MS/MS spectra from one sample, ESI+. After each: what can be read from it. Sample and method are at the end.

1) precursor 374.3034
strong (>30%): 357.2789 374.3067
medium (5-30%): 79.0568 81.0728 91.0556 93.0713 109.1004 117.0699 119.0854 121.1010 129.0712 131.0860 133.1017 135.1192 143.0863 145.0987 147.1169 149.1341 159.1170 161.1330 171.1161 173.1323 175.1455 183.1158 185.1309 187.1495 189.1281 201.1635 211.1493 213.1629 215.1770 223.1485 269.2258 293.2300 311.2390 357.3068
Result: Best ion formula, uncertain: C24H40NO2+. (p = 0.69). Retention time: 262 s.

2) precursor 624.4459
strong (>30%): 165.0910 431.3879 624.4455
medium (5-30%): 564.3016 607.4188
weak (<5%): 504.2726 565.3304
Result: Peaks explained: 607.4188 C35H59O8+, 431.3879 C29H51O2+, 165.0910 C10H13O2+. Likely formula C35H58O8 ([M+NH4]+, ion C35H62NO8+). Class: Prenol lipids. (p = 0.99). Retention time: 188 s.
Ranked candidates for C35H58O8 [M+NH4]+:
- Cc1c(C)c2c(c(C)c1OC1OC(C(=O)O)C(O)C(O)C1O)CCC(C)(CCCC(C)CCCC(C)CCCC(C)C)O2 (in silico), p=23%
- something else, p=77%

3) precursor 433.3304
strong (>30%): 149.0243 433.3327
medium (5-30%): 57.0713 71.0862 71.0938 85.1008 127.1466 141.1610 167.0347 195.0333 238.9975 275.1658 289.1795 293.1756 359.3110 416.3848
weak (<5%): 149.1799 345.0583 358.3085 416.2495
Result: Peaks explained: 275.1658 C17H23O3+, 149.0243 C8H5O3+. Likely formula C27H44O4 ([M+H]+, ion C27H45O4+). Class: Benzene and substituted derivatives. (p = 0.96). Retention time: 307 s.
Ranked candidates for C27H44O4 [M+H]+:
- CC(CCCOC(=O)c1ccccc1C(=O)OCCC(C)CC(C)(C)C)CC(C)(C)C (in silico), p=8%
- 2-(16-methyloctadecoxycarbonyl)benzoic acid, CCC(C)CCCCCCCCCCCCCCCOC(=O)c1ccccc1C(=O)O, p=3%
- CC(C)CCCCCCCOC(=O)c1ccccc1C(=O)OCCCCCCC(C)C, p=3%
- something else, p=86%

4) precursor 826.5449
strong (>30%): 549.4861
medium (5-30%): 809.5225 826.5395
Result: Level 3: PI 32:1 | C41H77O13P | [M+NH4]+. Retention time: 306 s.

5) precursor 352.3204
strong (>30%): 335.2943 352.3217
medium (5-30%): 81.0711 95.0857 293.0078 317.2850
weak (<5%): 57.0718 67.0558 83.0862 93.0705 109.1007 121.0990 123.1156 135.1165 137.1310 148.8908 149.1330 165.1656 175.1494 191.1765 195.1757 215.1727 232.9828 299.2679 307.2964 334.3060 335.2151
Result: Composition C22H42NO2+; not identified further. (p = 0.99). Retention time: 148 s.

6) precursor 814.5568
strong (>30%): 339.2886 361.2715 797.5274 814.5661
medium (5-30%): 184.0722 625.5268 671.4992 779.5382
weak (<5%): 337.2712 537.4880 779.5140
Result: Likely formula C44H77O10P ([M+NH4]+, ion C44H81NO10P+). Class: Glycerophospholipids. (p = 0.97). Retention time: 311 s.

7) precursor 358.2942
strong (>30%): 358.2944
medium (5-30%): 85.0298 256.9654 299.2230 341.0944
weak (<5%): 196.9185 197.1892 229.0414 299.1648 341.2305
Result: Fragments: 299.2230 C17H31O4+, 197.1892 C13H25O+. Lipid: CAR 13:0 (C20H39NO4, [M+H]+). Retention time: 53 s.

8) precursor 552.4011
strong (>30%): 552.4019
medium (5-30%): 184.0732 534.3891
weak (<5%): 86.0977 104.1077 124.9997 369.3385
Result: Fragments are those of a lysophosphatidylcholine. Mass fits LPC 20:0, C28H58NO7P, as [M+H]+. Retention time: 209 s.

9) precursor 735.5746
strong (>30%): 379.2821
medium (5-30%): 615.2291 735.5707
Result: Composition C42H80NaO8+; not identified further. (p = 0.96). Retention time: 192 s.

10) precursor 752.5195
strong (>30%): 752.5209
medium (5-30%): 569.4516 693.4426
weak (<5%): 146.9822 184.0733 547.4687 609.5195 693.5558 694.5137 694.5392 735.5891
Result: Likely formula C40H76NO8P ([M+Na]+, ion C40H76NNaO8P+). Class: Glycerophospholipids. (p = 0.97). Retention time: 346 s.

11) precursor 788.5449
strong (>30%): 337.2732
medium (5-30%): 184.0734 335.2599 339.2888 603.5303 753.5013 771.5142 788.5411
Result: Composition C42H79NO10P+; not identified further. Class: Glycerophospholipids. (p = 0.97). Retention time: 286 s.

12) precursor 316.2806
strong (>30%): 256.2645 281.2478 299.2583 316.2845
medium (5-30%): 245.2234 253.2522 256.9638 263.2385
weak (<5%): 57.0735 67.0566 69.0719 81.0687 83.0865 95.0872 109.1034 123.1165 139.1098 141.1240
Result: Fragment formulas: 299.2583 C18H35O3+, 281.2478 C18H33O2+, 263.2385 C18H31O+, 256.2645 C16H34NO+, 253.2522 C17H33O+, 83.0865 C6H11+. Composition C18H38NO3+; not identified further. Class: Fatty Acyls. (p = 1.00). Retention time: 60 s.

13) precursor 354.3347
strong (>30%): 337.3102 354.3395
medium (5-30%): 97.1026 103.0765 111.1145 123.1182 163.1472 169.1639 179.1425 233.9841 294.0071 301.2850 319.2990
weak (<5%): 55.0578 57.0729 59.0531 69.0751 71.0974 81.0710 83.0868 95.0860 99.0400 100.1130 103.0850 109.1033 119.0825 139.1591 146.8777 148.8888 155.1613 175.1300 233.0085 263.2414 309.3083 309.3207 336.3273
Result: Peaks explained: 337.3102 C22H41O2+, 336.3273 C22H42NO+, 319.2990 C22H39O+, 179.1425 C12H19O+, 163.1472 C12H19+, 103.0765 C5H11O2+. Composition C22H44NO2+; not identified further. (p = 0.94). Retention time: 155 s.

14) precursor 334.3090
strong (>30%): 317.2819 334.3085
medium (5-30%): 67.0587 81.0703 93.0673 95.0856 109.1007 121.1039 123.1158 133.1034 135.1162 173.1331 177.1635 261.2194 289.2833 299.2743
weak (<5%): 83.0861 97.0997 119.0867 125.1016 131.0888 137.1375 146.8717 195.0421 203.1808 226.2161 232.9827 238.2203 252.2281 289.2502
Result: Composition C22H40NO+; not identified further. (p = 1.00). Retention time: 202 s.

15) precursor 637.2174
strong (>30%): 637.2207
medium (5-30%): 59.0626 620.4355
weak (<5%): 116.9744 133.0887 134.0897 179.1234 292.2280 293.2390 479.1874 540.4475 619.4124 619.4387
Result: Unassigned. Retention time: 85 s.

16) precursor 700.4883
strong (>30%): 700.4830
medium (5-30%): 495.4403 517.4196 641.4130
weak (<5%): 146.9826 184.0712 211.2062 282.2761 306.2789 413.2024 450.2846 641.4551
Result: Neutral losses: C3H9N (trimethylamine) to 641.4130. Level 3: C36H72NO8P | [M+Na]+ | PC 28:0 or isomer. Belongs to phosphatidylcholine. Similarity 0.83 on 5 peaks. Retention time: 323 s.

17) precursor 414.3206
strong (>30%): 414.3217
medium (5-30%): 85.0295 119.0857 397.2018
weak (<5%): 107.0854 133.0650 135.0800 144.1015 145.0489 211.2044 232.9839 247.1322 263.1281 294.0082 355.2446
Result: [M+H]+ of CAR 16:1;O, C23H43NO5 (rule-based lipid annotation). Retention time: 56 s.

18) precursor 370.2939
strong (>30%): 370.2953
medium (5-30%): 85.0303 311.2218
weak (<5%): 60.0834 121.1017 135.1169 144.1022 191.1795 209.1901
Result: C21H40NO4, seen as [M]+: CAR 14:1. Double-bond position and branching are not determined. (acylcarnitine). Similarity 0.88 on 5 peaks. Retention time: 50 s.

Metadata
Organism or sample type: Mus musculus
Sample metadata: genotype: db/+ heterozygote; material: sciatic nerve; method: QTOF positive mode; time: 36 weeks of age; strain: BKS (C57BLKS/J); treatment: control diet
Study: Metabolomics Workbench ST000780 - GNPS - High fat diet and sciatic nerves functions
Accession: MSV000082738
